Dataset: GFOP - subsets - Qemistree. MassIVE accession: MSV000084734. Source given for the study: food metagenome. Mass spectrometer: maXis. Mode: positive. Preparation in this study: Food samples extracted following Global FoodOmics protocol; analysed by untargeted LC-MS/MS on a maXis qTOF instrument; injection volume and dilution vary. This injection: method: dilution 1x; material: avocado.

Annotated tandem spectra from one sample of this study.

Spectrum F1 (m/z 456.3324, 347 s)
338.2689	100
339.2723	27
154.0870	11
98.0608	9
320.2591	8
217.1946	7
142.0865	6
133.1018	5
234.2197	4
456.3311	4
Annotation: Tentative composition C25H46NO6+. Estimated probability 0.65.
Peaks: m/z 98.0608 C5H8NO+ | m/z 133.1018 C10H13+ | m/z 142.0865 C7H12NO2+ | m/z 154.0870 C8H12NO2+ | m/z 217.1946 C16H25+ | m/z 320.2591 C20H34NO2+ | m/z 338.2689 C20H36NO3+ | m/z 456.3311 precursor

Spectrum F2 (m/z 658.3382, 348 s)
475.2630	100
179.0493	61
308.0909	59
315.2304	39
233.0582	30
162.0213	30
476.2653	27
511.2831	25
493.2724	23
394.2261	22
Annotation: C31H52N3O10S+; most likely C31H51N3O10S as [M+H]+. No structure assigned. Estimated probability 0.96.
Peaks: m/z 315.2304 C19H29N3O+• | m/z 394.2261 C18H36NO6S+ | m/z 475.2630 C26H39N2O4S+ | m/z 493.2724 C26H41N2O5S+ | m/z 511.2831 C26H43N2O6S+

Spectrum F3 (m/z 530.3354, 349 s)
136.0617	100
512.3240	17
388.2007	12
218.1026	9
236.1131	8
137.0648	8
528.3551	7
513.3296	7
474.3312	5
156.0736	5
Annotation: Not annotated.
